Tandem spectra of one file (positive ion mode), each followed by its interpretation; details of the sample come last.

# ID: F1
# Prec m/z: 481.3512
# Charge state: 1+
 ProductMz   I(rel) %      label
   55.0548         38    C4H7+
   57.0704         17    C4H9+
   67.0546         42    C5H7+
   69.0702         59    C5H9+
   79.0544         31    C6H7+
   81.0700        100    C6H9+
   83.0857         77   C6H11+
   89.0598         16
   93.0700         39    C7H9+
   95.0855         70   C7H11+
   97.1013         97   C7H13+
  101.0594         15  C5H9O2+
  105.0701         17    C8H9+
  107.0853         52   C8H11+
  109.0648         18   C7H9O+
  109.1012         40   C8H13+
  111.0802         19  C7H11O+
  121.1010         38
  125.0961         90  C8H13O+
  133.1007         29  C10H13+
  135.1169         38  C10H15+
  149.0962         30 C10H13O+
  163.1119         14 C11H15O+
  167.1069         36 C10H15O2+
  189.1114         33 C9H17O4+
  191.1064         19 C12H15O2+
  209.1172         57 C12H17O3+
  481.3491         35 C28H49O6+ (precursor)
Best ion formula, uncertain: C28H49O6+. Eluted at 6.9 min.

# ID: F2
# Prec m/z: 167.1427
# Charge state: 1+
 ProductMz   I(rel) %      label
   55.0183          3
   55.0547         33    C4H7+
   57.0339         12   C3H5O+
   57.0703          7    C4H9+
   67.0545         20    C5H7+
   69.0337          3
   69.0701         70 C5H9+ (loss of C6H10O)
   71.0494         12 C4H7O+ (loss of C7H12)
   79.0543         11 C6H7+ (loss of C5H12O)
   81.0700         35 C6H9+ (loss of C5H10O)
   83.0492         19 C5H7O+ (loss of C6H12)
   83.0856         59 C6H11+ (loss of C5H8O)
   85.0648          7 C5H9O+ (loss of C6H10)
   91.0541          2
   93.0698         41 C7H9+ (loss of C4H10O)
   95.0854         31 C7H11+ (loss of C4H8O)
   96.0886          3
   97.0647         30 C6H9O+ (loss of C5H10)
   97.1011         13 C7H13+ (loss of C4H6O)
  107.0854         38 C8H11+ (loss of C3H8O)
  109.1011         24 C8H13+ (loss of C3H6O)
  111.0803         22 C7H11O+ (loss of C4H8)
  121.1011         23
  123.1166         13 C9H15+ (loss of C2H4O)
  125.0960          8 C8H13O+ (loss of C3H6)
  149.1324         83 C11H17+ (loss of H2O)
  150.1358          5
  167.1429        100 C11H19O+ (precursor)
Ion formula C11H19O+; adduct and structure open. Eluted at 6.9 min.

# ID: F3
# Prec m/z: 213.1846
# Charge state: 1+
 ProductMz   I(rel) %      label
   55.0547         50    C4H7+
   57.0703         55    C4H9+
   67.0545         21    C5H7+
   69.0701        100    C5H9+
   71.0858         34   C5H11+
   79.0543         16    C6H7+
   81.0700         57    C6H9+
   83.0856         81   C6H11+
   85.0648         11   C5H9O+
   85.1012         18   C6H13+
   93.0698         36    C7H9+
   95.0855         69   C7H11+
   97.0648         37   C6H9O+
   97.1011         83   C7H13+
   99.0803         10  C6H11O+
  107.0854         45   C8H11+
  109.1011         25   C8H13+
  111.0804         27  C7H11O+
  111.1167         22   C8H15+
  121.1011         70
  123.1167         10 C9H15+ (loss of C4H10O2)
  125.0960         25 C8H13O+ (loss of C5H12O)
  135.1167         45 C10H15+ (loss of C3H10O2)
  139.1116         25 C9H15O+ (loss of C4H10O)
  149.1324          9 C11H17+ (loss of C2H8O2)
  153.1273          9 C10H17O+ (loss of C3H8O)
  177.1637         84 C13H21+ (loss of 2 H2O)
  195.1741         27 C13H23O+ (loss of H2O)
Ion formula C13H25O2+; adduct and structure open. Eluted at 6.9 min.
Structure candidates, most likely first: 4% 13-Hydroxytridecanoic acid, O=C(O)CCCCCCCCCCCCO as [M+H-H2O]+; 4% delta-Tridecalactone, CCCCCCCCC1CCCC(=O)O1 as [M+H]+; 3% 8-hydroxytridecanoic acid, CCCCCC(O)CCCCCCC(=O)O as [M+H-H2O]+; 89% other

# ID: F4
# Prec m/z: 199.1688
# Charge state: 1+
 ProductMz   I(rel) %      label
   55.0547         65    C4H7+
   57.0703         36    C4H9+
   59.0496          5   C3H7O+
   67.0545         13    C5H7+
   69.0701        100    C5H9+
   71.0494          6   C4H7O+
   71.0857         18   C5H11+
   79.0543          8    C6H7+
   81.0700         38    C6H9+
   83.0492          4   C5H7O+
   83.0856         93   C6H11+
   85.0648          7   C5H9O+
   85.1012          9   C6H13+
   93.0698         21    C7H9+
   95.0854         24   C7H11+
   97.0647         20   C6H9O+
   97.1011         63   C7H13+
  107.0854         43 C8H11+ (loss of C4H12O2)
  109.1011         11 C8H13+ (loss of C4H10O2)
  111.0803         15 C7H11O+ (loss of C5H12O)
  111.1167          8 C8H15+ (loss of C4H8O2)
  121.1010         26
  123.1166          8 C9H15+ (loss of C3H8O2)
  125.0960         14 C8H13O+ (loss of C4H10O)
  135.1166         10 C10H15+ (loss of C2H8O2)
  139.1116          7 C9H15O+ (loss of C3H8O)
  163.1480         57 C12H19+ (loss of 2 H2O)
  181.1585         17 C12H21O+ (loss of H2O)
Ion formula C12H23O2+; adduct and structure open. Eluted at 6.9 min.
Structure candidates, most likely first: 30% 5-Dodecanolide, CCCCCCCC1CCCC(=O)O1 as [M+H]+; 3% 3-hydroxylauric acid, CCCCCCCCCC(O)CC(=O)O as [M+H-H2O]+; 67% other

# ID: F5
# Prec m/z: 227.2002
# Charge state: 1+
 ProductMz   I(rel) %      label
   55.0547         42    C4H7+
   57.0703         56    C4H9+
   67.0546         26    C5H7+
   69.0702        100    C5H9+
   71.0858         35   C5H11+
   79.0544         15    C6H7+
   81.0700         45    C6H9+
   83.0856         65   C6H11+
   85.1012         18   C6H13+
   93.0699         32    C7H9+
   95.0855         59   C7H11+
   97.0648         27   C6H9O+
   97.1011         68   C7H13+
   99.0804          9  C6H11O+
  107.0855         41   C8H11+
  109.1011         38   C8H13+
  111.0804         21  C7H11O+
  111.1168         22   C8H15+
  121.1011         40
  123.1169         11   C9H15+
  125.0960         44  C8H13O+
  135.1167         60
  139.1118         20 C9H15O+ (loss of C5H12O)
  149.1324         29 C11H17+ (loss of C3H10O2)
  153.1271         14 C10H17O+ (loss of C4H10O)
  189.1123         13
  191.1792         54 C14H23+ (loss of 2 H2O)
  209.1900         22 C14H25O+ (loss of H2O)
Ion formula C14H27O2+; adduct and structure open. Eluted at 6.9 min.

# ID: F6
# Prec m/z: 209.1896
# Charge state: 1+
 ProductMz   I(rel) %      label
   55.0547         34    C4H7+
   57.0339          9   C3H5O+
   57.0703         17    C4H9+
   67.0545         25    C5H7+
   69.0701         98    C5H9+
   71.0494         10   C4H7O+
   71.0858          9   C5H11+
   79.0543         13    C6H7+
   81.0700         46    C6H9+
   83.0492         14   C5H7O+
   83.0856         47   C6H11+
   85.0649         12   C5H9O+
   93.0698         31    C7H9+
   95.0855         60   C7H11+
   97.0648         22   C6H9O+
   97.1011         41   C7H13+
   99.0804          9  C6H11O+
  107.0854         34   C8H11+
  109.1011         45   C8H13+
  111.0804         14 C7H11O+ (loss of C7H14)
  111.1167         18 C8H15+ (loss of C6H10O)
  121.1011         46
  123.1167         17 C9H15+ (loss of C5H10O)
  125.0960         10 C8H13O+ (loss of C6H12)
  135.1167         55 C10H15+ (loss of C4H10O)
  149.1324         24 C11H17+ (loss of C3H8O)
  191.1792         72 C14H23+ (loss of H2O)
  209.1899        100 C14H25O+ (precursor)
Ion formula C14H25O+; adduct and structure open. Likely class: Fatty Acyls. Eluted at 6.9 min.

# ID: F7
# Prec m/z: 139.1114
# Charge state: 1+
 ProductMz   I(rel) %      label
   55.0183          8 C3H3O+ (loss of C6H12)
   55.0547         41 C4H7+ (loss of C5H8O)
   57.0339          5 C3H5O+ (loss of C6H10)
   57.0703          3 C4H9+ (loss of C5H6O)
   67.0545         23 C5H7+ (loss of C4H8O)
   68.0579          2
   69.0337          7 C4H5O+ (loss of C5H10)
   69.0701         84 C5H9+ (loss of C4H6O)
   70.0735          2
   71.0494          2 C4H7O+ (loss of C5H8)
   74.0966          4
   79.0543         24 C6H7+ (loss of C3H8O)
   81.0700         56 C6H9+ (loss of C3H6O)
   82.0733          5
   83.0492         41 C5H7O+ (loss of C4H8)
   83.0855         13 C6H11+ (loss of C3H4O)
   91.0541          4 C7H7+ (loss of C2H8O)
   93.0698         59 C7H9+ (loss of C2H6O)
   94.0731          2
   95.0854         65 C7H11+ (loss of C2H4O)
   96.0887          5
   97.0647         41 C6H9O+ (loss of C3H6)
   97.1011         14 C7H13+ (loss of C2H2O)
  105.0697          2 C8H9+ (loss of CH6O)
  111.1167          6 C8H15+ (loss of CO)
  121.1011         45
  122.1043          2
  139.1116        100 C9H15O+ (precursor)
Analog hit: Perillaldehyde | C=C(C)C1CC=C(C=O)CC1 | [M+H]+ | delta -12.0000 | -C. (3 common, 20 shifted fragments) Likely C9H14O, observed as [M+H]+. Treat the relationship as a lead only. Co-elutes with F3, which gives this ion as a fragment: possibly formed in the source. Eluted at 7.0 min.

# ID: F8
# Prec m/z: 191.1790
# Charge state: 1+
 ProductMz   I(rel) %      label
   55.0547         10    C4H7+
   57.0703          5    C4H9+
   67.0545         18    C5H7+
   69.0701         13    C5H9+
   71.0858          3
   79.0543         25    C6H7+
   81.0700         29    C6H9+
   83.0856         10   C6H11+
   91.0540          3
   93.0698         50 C7H9+ (loss of C7H14)
   95.0854         39 C7H11+ (loss of C7H12)
   97.1011          7 C7H13+ (loss of C7H10)
  105.0698          2
  107.0854         55 C8H11+ (loss of C6H12)
  109.1011         36 C8H13+ (loss of C6H10)
  111.1167          2
  121.1010         76
  122.1044          3
  123.1167         11 C9H15+ (loss of C5H8)
  135.1166         83 C10H15+ (loss of C4H8)
  136.1199          3
  149.1324         34 C11H17+ (loss of C3H6)
  163.1480          5 C12H19+ (loss of C2H4)
  191.1792        100 C14H23+ (precursor)
Ion formula C14H23+; adduct and structure open. Eluted at 7.0 min.

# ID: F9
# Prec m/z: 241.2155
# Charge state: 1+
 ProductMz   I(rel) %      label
   55.0547         39    C4H7+
   57.0703         52    C4H9+
   67.0545         16    C5H7+
   69.0702        100    C5H9+
   71.0858         35   C5H11+
   79.0543          8    C6H7+
   81.0700         37    C6H9+
   83.0856         74   C6H11+
   85.1012         20   C6H13+
   93.0698         21    C7H9+
   95.0854         33   C7H11+
   97.0648         21   C6H9O+
   97.1011         51   C7H13+
  107.0854         27   C8H11+
  109.1012         27   C8H13+
  111.0805         13  C7H11O+
  111.1168         16   C8H15+
  121.1011         28
  123.1167         15   C9H15+
  125.0960         16  C8H13O+
  135.1167         35
  139.1116         16  C9H15O+
  149.1324         30
  153.1272         11 C10H17O+ (loss of C5H12O)
  163.1481         11 C12H19+ (loss of C3H10O2)
  167.1431          8 C11H19O+ (loss of C4H10O)
  205.1951         33 C15H25+ (loss of 2 H2O)
  223.2057         16 C15H27O+ (loss of H2O)
Level 3: related to the [M+H-H2O]+ ion of 16-hydroxypalmitic acid, O=C(O)CCCCCCCCCCCCCCCO, with -CH2 (-14.0157 Da). 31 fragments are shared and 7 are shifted. Ion formula C15H29O2+. Eluted at 7.0 min.

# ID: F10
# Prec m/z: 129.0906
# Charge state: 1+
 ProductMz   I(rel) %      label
   55.0183          4 C3H3O+ (loss of C4H10O)
   55.0547         64 C4H7+ (loss of C3H6O2)
   69.0702         57 C5H9+ (loss of C2H4O2)
   83.0856        100 C6H11+ (loss of CH2O2)
   84.0889          4
   87.0804          3
  111.0804         11 C7H11O+ (loss of H2O)
  129.0908          5 C7H13O2+ (precursor)
C7H13O2+; most likely C7H12O2 as [M+H]+. No structure assigned. Likely class: Lactones. Eluted at 7.0 min.
Structure candidates for C7H12O2 [M+H]+, most likely first: 4% CCC1CCCC(=O)O1; 4% 4-butan-2-yloxetan-2-one, CCC(C)C1CC(=O)O1; 4% CC1CCC(=O)OC1C; 88% other

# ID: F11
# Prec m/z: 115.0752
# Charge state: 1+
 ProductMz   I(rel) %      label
   55.0547          8 C4H7+ (loss of C2H4O2)
   69.0702        100 C5H9+ (loss of CH2O2)
   70.0735          2
   73.0650         16 C4H9O+ (loss of C2H2O)
   97.0647         12 C6H9O+ (loss of H2O)
  115.0753          7 C6H11O2+ (precursor)
C6H11O2+; most likely C6H10O2 as [M+H]+. No structure assigned. Likely class: Lactones. Eluted at 7.0 min.

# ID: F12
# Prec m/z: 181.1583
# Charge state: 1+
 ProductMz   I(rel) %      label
   55.0547         48    C4H7+
   57.0339          9   C3H5O+
   57.0703         11    C4H9+
   67.0545         20    C5H7+
   69.0701         53    C5H9+
   71.0494         14   C4H7O+
   79.0543         13    C6H7+
   81.0700         52    C6H9+
   83.0492         17 C5H7O+ (loss of C7H14)
   83.0856         67 C6H11+ (loss of C6H10O)
   85.0648         10 C5H9O+ (loss of C7H12)
   93.0698         27 C7H9+ (loss of C5H12O)
   95.0854         41 C7H11+ (loss of C5H10O)
   97.0647         27 C6H9O+ (loss of C6H12)
   97.1011         42 C7H13+ (loss of C5H8O)
  107.0854         54 C8H11+ (loss of C4H10O)
  109.1010         21 C8H13+ (loss of C4H8O)
  111.0803         17 C7H11O+ (loss of C5H10)
  111.1168          5 C8H15+ (loss of C4H6O)
  121.1010         36
  123.1167         13 C9H15+ (loss of C3H6O)
  125.0960         12 C8H13O+ (loss of C4H8)
  135.1167         12 C10H15+ (loss of C2H6O)
  137.1325          5 C10H17+ (loss of C2H4O)
  139.1118          5 C9H15O+ (loss of C3H6)
  163.1480         85 C12H19+ (loss of H2O)
  164.1515          7
  181.1585        100 C12H21O+ (precursor)
Ion formula C12H21O+; adduct and structure open. Eluted at 7.0 min.

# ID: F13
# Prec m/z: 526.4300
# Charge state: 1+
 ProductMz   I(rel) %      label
   57.0704         46    C4H9+
   67.0545          4
   69.0702          8    C5H9+
   71.0858         53   C5H11+
   81.0700          4
   83.0855          5   C6H11+
   85.1013         36   C6H13+
   89.0597        100
   95.0855          4
   97.1013          7   C7H13+
   99.1167          6   C7H15+
  107.0855          4   C8H11+
  109.1010          4
  111.1169          4   C8H15+
  113.1325          4   C8H17+
  117.0911          4 C6H13O2+
  125.0958          7  C8H13O+
  127.1122          3
  133.0859         64
  177.1122         14
  184.1696         17 C11H22NO+
  327.2001         12 C14H31O8+
  509.4028          9 C27H57O8+ (loss of NH3)
C27H60NO8+; most likely C27H56O8 as [M+NH4]+. No structure assigned. Likely class: Organooxygen compounds. Eluted at 7.0 min.
Structure candidates for C27H56O8 [M+NH4]+, most likely first: 30% CCCCCCCCCCCCCOCCOCCOCCOCCOCCOCCOCCO; 6% CC(C)CCCCCCCCCCOCCOCCOCCOCCOCCOCCOCCO; 64% other

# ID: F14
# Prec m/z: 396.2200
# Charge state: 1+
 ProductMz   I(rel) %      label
   55.0547         15    C4H7+
   67.0546         16    C5H7+
   69.0701         18    C5H9+
   71.0857         21   C5H11+
   81.0700         19    C6H9+
   83.0856         14   C6H11+
   86.0964        100  C5H12N+
   95.0855         28   C7H11+
   97.1013         23   C7H13+
   99.0805         13  C6H11O+
  105.0699          8    C8H9+
  107.0854         18   C8H11+
  109.1009         24   C8H13+
  121.1011         17
  125.0593          6  C7H9O2+
  125.0961         22  C8H13O+
  132.1018         54 C6H14NO2+
  133.1012          6  C10H13+
  135.1173          8  C10H15+
  145.1014          7  C11H13+
  147.1169         14  C11H15+
  155.0107          8
  189.1123         15 C9H17O4+
  215.0581          7
  335.1662         26 C19H27O3S+ (loss of C2H7NO)
  337.1822         74 C19H29O3S+ (loss of C2H5NO)
  355.1934         63 C19H31O4S+ (loss of C2H3N)
  373.1880          8
Level 4: C21H34NO4S+. Eluted at 7.0 min.

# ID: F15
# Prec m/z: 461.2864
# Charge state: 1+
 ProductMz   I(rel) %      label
   69.0703          5    C5H9+
   71.0858          7   C5H11+
   71.9469          4
   81.0700         15    C6H9+
   83.0856          6   C6H11+
   93.0697          4    C7H9+
   95.0856         15   C7H11+
   97.1011          7   C7H13+
   99.0805          5  C6H11O+
  105.0696          6    C8H9+
  107.0856         13   C8H11+
  109.1015          7   C8H13+
  119.0860          5   C9H11+
  123.1165          4   C9H15+
  125.0961          8  C8H13O+
  131.0857          5  C10H11+
  133.1013          5  C10H13+
  135.1169          6  C10H15+
  143.0859          5  C11H11+
  145.1018          4  C11H13+
  147.1165          4  C11H15+
  149.0969          4 C10H13O+
  151.1120          4 C10H15O+
  159.1172          4  C12H15+
  161.0966          5 C11H13O+
  281.1312          4
  437.8061          4
  461.2851        100 C25H42NaO6+ (precursor)
Best ion formula, uncertain: C25H42NaO6+. This ion alone may not settle the call. Eluted at 7.0 min.

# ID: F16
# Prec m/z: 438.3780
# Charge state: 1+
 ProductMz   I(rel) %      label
   57.0703         66    C4H9+
   67.0546         15    C5H7+
   69.0702         13    C5H9+
   71.0858         63   C5H11+
   79.0545          4    C6H7+
   81.0701         22    C6H9+
   83.0855         13   C6H11+
   85.1012         34   C6H13+
   89.0597        100
   93.0700          8    C7H9+
   95.0855         20   C7H11+
   97.0648         10   C6H9O+
   97.1012         11   C7H13+
  107.0855         14   C8H11+
  109.1009         20   C8H13+
  121.1011          9
  125.0958          7  C8H13O+
  127.1117         10  C8H15O+
  133.0859         64
  145.1012          4  C11H13+
  167.0699          7
  169.1220          8 C10H17O2+
  177.1121          9
  239.1251         16
  239.1490         34 C10H23O6+
  279.2314         10
  421.2978          6
  421.3525         29 C23H49O6+ (loss of NH3)
C23H52NO6+; most likely C23H48O6 as [M+NH4]+. No structure assigned. Likely class: Organooxygen compounds. Eluted at 7.0 min.
Structure candidates for C23H48O6 [M+NH4]+, most likely first: 29% 2-[2-[2-[2-(2-tridecoxyethoxy)ethoxy]ethoxy]ethoxy]ethanol, CCCCCCCCCCCCCOCCOCCOCCOCCOCCO; 71% other

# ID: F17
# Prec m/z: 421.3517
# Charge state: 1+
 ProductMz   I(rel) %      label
   57.0703         63    C4H9+
   69.0703         10    C5H9+
   71.0858         62   C5H11+
   81.0701          5    C6H9+
   83.0857          6   C6H11+
   85.1013         36   C6H13+
   89.0597        100
   93.0700          2
   95.0853          8   C7H11+
   97.0649          2
   97.1012          3
   99.1167          4   C7H15+
  107.0854          5   C8H11+
  109.1013          3
  125.0597          4  C7H9O2+
  133.0859         45
  135.1166          2
  145.1010          2
  177.1123          8
  239.1487         17 C10H23O6+
  339.2221          3
  421.3472          3 C23H49O6+ (precursor)
C23H49O6+; most likely C23H48O6 as [M+H]+. No structure assigned. Likely class: Organooxygen compounds. Eluted at 7.1 min.
Structure candidates for C23H48O6 [M+H]+, most likely first: 30% 2-[2-[2-[2-(2-tridecoxyethoxy)ethoxy]ethoxy]ethoxy]ethanol, CCCCCCCCCCCCCOCCOCCOCCOCCOCCO; 70% other

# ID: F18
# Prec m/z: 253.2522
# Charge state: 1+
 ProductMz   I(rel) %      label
   55.0547          8    C4H7+
   57.0341          3
   57.0703         20    C4H9+
   67.0545         14    C5H7+
   69.0701         17    C5H9+
   71.0495          6   C4H7O+
   71.0858        100   C5H11+
   81.0700         35    C6H9+
   83.0856         28   C6H11+
   85.0648          8   C5H9O+
   85.1012         14   C6H13+
   95.0855         45   C7H11+
   97.1011         20   C7H13+
   99.0804         71  C6H11O+
  101.0960          3
  109.1012         25   C8H13+
  111.1168          5   C8H15+
  113.0961         13  C7H13O+
  115.1115          4
  123.1167         14   C9H15+
  127.1118          7  C8H15O+
  137.1324          9  C10H17+
  141.1274          3
  151.1481          9  C11H19+
  165.1636          5 C12H21+ (loss of C5H12O)
  235.2419         13 C17H31+ (loss of H2O)
  253.2527         16 C17H33O+ (precursor)
Ion formula C17H33O+; adduct and structure open. Eluted at 7.1 min.

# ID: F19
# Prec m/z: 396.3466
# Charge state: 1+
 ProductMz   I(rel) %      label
   55.0547          3
   57.0703          4
   67.0545          5    C5H7+
   69.0701          5    C5H9+
   81.0699          8    C6H9+
   83.0854          5   C6H11+
   86.0965        100  C5H12N+
   87.0999          3
   93.0698          3
   95.0856          9   C7H11+
   97.1013          6   C7H13+
  107.0854          3
  109.1012          4   C8H13+
  121.1012          4
  125.0959          5  C8H13O+
  132.1019         73 C6H14NO2+
  189.1124          3
  337.1819          4
C24H46NO3+; most likely C24H45NO3 as [M+H]+. No structure assigned. Likely class: Carboxylic acids and derivatives. Eluted at 7.1 min.

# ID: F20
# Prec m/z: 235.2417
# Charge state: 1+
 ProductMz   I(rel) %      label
   55.0547          7    C4H7+
   57.0704          4    C4H9+
   67.0546         55    C5H7+
   69.0702         16    C5H9+
   71.0859          9   C5H11+
   79.0547          4
   81.0701         90    C6H9+
   83.0857         12   C6H11+
   93.0699          6    C7H9+
   95.0855        100   C7H11+
   96.0887          3
   97.1011         11   C7H13+
   99.0809          3
  105.0700          4
  107.0855          9   C8H11+
  109.1012         48   C8H13+
  119.0856          4
  121.1010          9
  123.1167         25   C9H15+
  133.1011          7
  135.1166          3
  137.1324         13 C10H17+ (loss of C7H14)
  149.0962          4
  151.1481         16 C11H19+ (loss of C6H12)
  165.1641          7 C12H21+ (loss of C5H10)
  189.1636          3
  217.1944          3
  235.2419         30 C17H31+ (precursor)
Ion formula C17H31+; adduct and structure open. Eluted at 7.1 min.
Structure candidates, most likely first: 13% heptadeca-8,10-dien-7-ol, CCCCCCC=CC=CC(O)CCCCCC as [M+H-H2O]+; 13% heptadeca-9,11-dien-8-ol, CCCCCC=CC=CC(O)CCCCCCC as [M+H-H2O]+; 13% heptadeca-7,9-dien-6-ol, CCCCCCCC=CC=CC(O)CCCCC as [M+H-H2O]+; 8% 3Z,6Z,9Z-Heptadecatriene, CCC=CCC=CCC=CCCCCCCC as [M+H]+; 53% other

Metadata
Source: Homo sapiens
Mass spectrometer: Q Exactive
Preparation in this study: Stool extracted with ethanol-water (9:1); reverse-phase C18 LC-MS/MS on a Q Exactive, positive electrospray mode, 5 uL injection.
This injection: extract: ethanol-water (9:1); treatment: sleep restriction/sleep loss; material: stool; method: C18 reverse phase, positive mode, Q Exactive; time: visit 2
Project: ONR Primary - Stool
Repository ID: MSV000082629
